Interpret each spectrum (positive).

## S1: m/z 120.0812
above 20% of base peak:
120.0816 [C8H10N+ precursor] 103.0546 [C8H7+ (NH3 lost)]
5-20%:
104.0582 93.0704 [C7H9+ (HCN lost)] 91.0541 [C7H7+ (CH3N lost)] 77.0386 [C6H5+ (C2H5N lost)]
below 5%:
102.0464
-> Composition C8H10N+; not identified further. May be an in-source fragment. Energy setting: 4.

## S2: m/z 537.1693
above 20% of base peak:
137.0463 [C5H5N4O+]
5-20%:
269.0889 [C10H13N4O5+] 138.0486 137.1022
-> Composition C20H25N8O10+; not identified further. Energy setting: 4.
Candidates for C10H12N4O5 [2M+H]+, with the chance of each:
  0.30 Inosine, O=c1nc[nH]c2c1ncn2C1OC(CO)C(O)C1O
  0.05 Allopurinol riboside, OCC1OC(n2ncc3c(O)ncnc32)C(O)C1O
  0.65 none of these

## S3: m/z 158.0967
above 20% of base peak:
158.0965 [C11H12N+ precursor] 143.0731 [C10H9N+•]
5-20%:
156.0806 144.0743 130.0662 [C9H8N+ (C2H4 lost)] 117.0564 115.0548 [C9H7+ (C2H5N lost)] 114.0916 102.0940 70.0665
below 5%:
131.0877 116.0629 78.0456 65.0415
-> Composition C11H12N+; not identified further. May be an in-source fragment. Energy setting: 4.

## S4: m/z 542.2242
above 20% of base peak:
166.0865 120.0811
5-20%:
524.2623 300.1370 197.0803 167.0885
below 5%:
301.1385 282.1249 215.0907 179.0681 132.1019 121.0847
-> Unknown. Energy setting: 4.

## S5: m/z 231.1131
above 20% of base peak:
168.0811 [C12H10N+ (CH5NO2 lost)] 158.0966 [C11H12N+ (C2H3NO2 lost)] 143.0730 [C10H9N+•] 130.0657 [C9H8N+ indolylmethyl (quinolinium)]
5-20%:
231.1116 [C13H15N2O2+ precursor] 214.0867 [C13H12NO2+ (NH3 lost)] 188.0709 [C11H10NO2+ (C2H5N lost)] 169.0844 159.1006 157.0888 154.0651 [C11H8N+ (C2H7NO2 lost)] 146.0608 [C9H8NO+ (C4H7NO lost)] 144.0795 118.0651 [C8H8N+ (C5H7NO2 lost)]
-> Putatively Tetrahydroharman-3-carboxylic acid (C13H14N2O2, [M+H]+): CC1NC(C(=O)O)Cc2c1[nH]c1ccccc21 Stereochemistry is not determined. Energy setting: 4.

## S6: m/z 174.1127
above 20% of base peak:
174.1133 [C8H16NO3+ precursor] 156.1026 [C8H14NO2+ (H2O lost)] 128.1075 [C7H14NO+ (CH2O2 lost)] 114.0915 [C6H12NO+ (C2H4O2 lost)] 110.0981 70.0655 [C4H8N+ (C4H8O3 lost)]
5-20%:
156.0665 149.0224 129.1104 113.1056 96.0833 91.0540 [C7H7+ (CH9NO3 lost)] 84.0449 [C4H6NO+ (C4H10O2 lost)] 59.0526
-> C8H16NO3+; most likely C8H15NO3 as [M+H]+. No structure assigned. Likely class: Carboxylic acids and derivatives. Energy setting: 4.
Candidates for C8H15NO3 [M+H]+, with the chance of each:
  0.10 1-(2-hydroxypropyl)pyrrolidine-2-carboxylic acid, CC(O)CN1CCCC1C(=O)O
  0.90 none of these

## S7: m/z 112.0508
above 20% of base peak:
112.0507 [C4H6N3O+ precursor] 95.0245 [C4H3N2O+ (NH3 lost)]
5-20%:
94.0403 [C4H4N3+ (H2O lost)]
below 5%:
96.0275 69.0449 [C3H5N2+ (HNCO lost)] 67.0300 [C3H3N2+ (CH3NO lost)]
-> Neutral formula C4H5N3O ([M+H]+); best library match Cytosine, SMILES Nc1ccnc(=O)[nH]1. Stereochemistry is not determined. Energy setting: 4.

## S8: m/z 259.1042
above 20% of base peak:
127.0617 [C4H7N4O+ (piece *n1cnc(C(=N)O)c1N)] 110.0353 [C4H4N3O+ (C5H11NO4 lost)]
5-20%:
111.0377
below 5%:
242.0768 [C9H12N3O5+ (NH3 lost)] 152.0462 [C6H6N3O2+ (C3H9NO3 lost)] 133.0490 [C5H9O4+ (piece *C1OC(CO)C(O)C1O)]
-> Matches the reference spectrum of Acadesine. Formula C9H14N4O5, ion [M+H]+, structure C1(O)C(O)C(CO)OC1n1cnc(C(=N)O)c1N. Energy setting: 4.

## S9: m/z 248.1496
above 20% of base peak:
248.1505 [C11H22NO5+ precursor] 85.0287 [C4H5O2+ (C7H17NO3 lost)]
5-20%:
189.0754 [C8H13O5+ (C3H9N lost)] 144.1018 [C7H14NO2+ (C4H8O3 lost)] 103.0397 [C4H7O3+ (C7H15NO2 lost)] 86.0329 60.0827
below 5%:
145.0498
-> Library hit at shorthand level: CAR 4:0;O | C11H21NO5 | [M+H]+. The places of the oxygens and of any double bond are not determined. Energy setting: 4.

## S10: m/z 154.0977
above 20% of base peak:
112.0869 [C5H10N3+ (C2H2O lost)] 95.0608 [C5H7N2+ (piece *CCc1cnc[nH]1)]
5-20%:
154.0978 [C7H12N3O+ precursor] 136.0870 [C7H10N3+ (H2O lost)] 96.0630
below 5%:
83.0610 [C4H7N2+ (piece *Cc1cnc[nH]1)] 68.0495
-> C7H11N3O, seen as [M+H]+. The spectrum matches N-Acetylhistamine, CC(O)=NCCc1cnc[nH]1 (MSI level 2). Energy setting: 4.

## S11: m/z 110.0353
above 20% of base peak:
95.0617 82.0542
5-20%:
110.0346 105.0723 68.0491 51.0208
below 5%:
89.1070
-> Unassigned. Energy setting: 4.

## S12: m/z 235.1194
above 20% of base peak:
235.1198 [C11H15N4O2+ precursor] 110.0718 [C5H8N3+ (C6H7NO2 lost)]
5-20%:
217.1086 [C11H13N4O+ (H2O lost)] 207.1244 [C10H15N4O+ (CO lost)] 166.0611 [C7H8N3O2+ (C4H7N lost)] 162.1015 83.0608 [C4H7N2+ (C7H8N2O2 lost)] 82.0525 70.0657 [C4H8N+ (C7H7N3O2 lost)]
below 5%:
175.0408 154.0728 138.0656 [C6H8N3O+ (C5H7NO lost)] 111.0735 93.0452 [C5H5N2+ (C6H10N2O2 lost)]
-> Composition C11H15N4O2+; not identified further. Likely class: Carboxylic acids and derivatives. Energy setting: 4.

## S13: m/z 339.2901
above 20% of base peak:
339.2891 [C21H39O3+ precursor] 95.0860 [C7H11+] 83.0862 [C6H11+] 69.0695 [C5H9+]
5-20%:
247.2462 149.1312 135.1170 [C10H15+] 121.1016 [C9H13+] 109.1007 [C8H13+] 97.1016 [C7H13+] 93.0718 85.1020 [C6H13+] 81.0689 67.0546 [C5H7+]
-> C21H39O3+; most likely C21H40O4 as [M+H-H2O]+. No structure assigned. Energy setting: 4.

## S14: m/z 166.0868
above 20% of base peak:
120.0813 [C8H10N+ (CH2O2 lost)] 103.0548 [C8H7+ (CH5NO2 lost)]
5-20%:
121.0844 120.1340
below 5%:
166.0871 [C9H12NO2+ precursor] 107.0497 [C7H7O+ (C2H5NO lost)] 93.0702 [C7H9+ (C2H3NO2 lost)] 77.0390 [C6H5+ (C3H7NO2 lost)]
-> Level 2: Phenylalanine | C9H11NO2 | [M+H]+ | NC(Cc1ccccc1)C(=O)O Isomers are not excluded. Energy setting: 4.

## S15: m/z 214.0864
above 20% of base peak:
214.0856 [C13H12NO2+ precursor] 169.0850 168.0811 [C12H10N+ (CH2O2 lost)] 154.0657 [C11H8N+ (C2H4O2 lost)]
5-20%:
196.0780 167.0727 [C12H9N+•] 155.0699 144.0811 [C10H10N+ (C3H2O2 lost)] 130.0688
below 5%:
172.0739 143.0798 121.0303 111.0447 [C6H7O2+ (C7H5N lost)] 88.0740
-> Composition C13H12NO2+; not identified further. Another ion of the same compound would help confirm this. Energy setting: 4.

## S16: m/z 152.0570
above 20% of base peak:
152.0578 [C5H6N5O+ precursor] 135.0305 [C5H3N4O+ (NH3 lost)] 110.0367
5-20%:
136.0265 111.0406 109.0501
below 5%:
82.0420
-> Composition C5H6N5O+; not identified further. Energy setting: 4.

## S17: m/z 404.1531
above 20% of base peak:
404.1532 [C15H27NNaO10+ precursor]
5-20%:
287.1113 [C11H20NaO7+ (C4H7NO3 lost)] 242.1010 [C9H17NNaO5+ (C6H10O5 lost)]
below 5%:
333.1136 288.1120 243.1016 238.0899 224.0891 [C9H15NNaO4+ (C6H12O6 lost)] 185.0385 153.0513 112.0373 [C3H7NNaO2+] 97.0690
-> C15H27NNaO10+; most likely C15H27NO10 as [M+Na]+. No structure assigned. Energy setting: 4.
Candidates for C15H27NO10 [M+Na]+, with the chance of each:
  0.19 CC(C)(COC1OC(CO)C(O)C(O)C1O)C(O)C(=O)NCCC(=O)O
  0.81 none of these

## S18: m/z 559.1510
above 20% of base peak:
291.0705 159.0280 [C5H4N4NaO+]
5-20%:
292.0730 160.0297
below 5%:
559.1497 [C20H24N8NaO10+ precursor] 293.0760
-> Composition C20H24N8NaO10+; not identified further. Energy setting: 4.

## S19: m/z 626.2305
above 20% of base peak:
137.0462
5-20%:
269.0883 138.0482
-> Unknown. Energy setting: 4.

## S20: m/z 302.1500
above 20% of base peak:
285.1240 [C16H17N2O3+ (NH3 lost)] 170.0598 [C11H8NO+ (C5H12N2O2 lost)] 159.0927 [C10H11N2+ (C6H9NO3 lost)] 144.0803 [C10H10N+ (C6H10N2O3 lost)] 132.0803 [C9H10N+ (C7H10N2O3 lost)] 114.0557 [C5H8NO2+ (C11H12N2O lost)]
5-20%:
302.1509 [C16H20N3O3+ precursor] 286.1302 188.0707 [C11H10NO2+ (C5H10N2O lost)] 160.0951 130.0649 [C9H8N+ (C7H12N2O3 lost)] 125.0724 116.0703 [C5H10NO2+ (C11H10N2O lost)] 70.0648 [C4H8N+]
-> [M+H]+ of C16H19N3O3: trp-pro, NC(Cc1c[nH]c2ccccc12)C(=O)N1CCCC1C(=O)O, or an isomer much like it. Energy setting: 4.
Candidates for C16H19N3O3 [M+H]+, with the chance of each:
  0.91 trp-pro, NC(Cc1c[nH]c2ccccc12)C(=O)N1CCCC1C(=O)O
  0.09 none of these
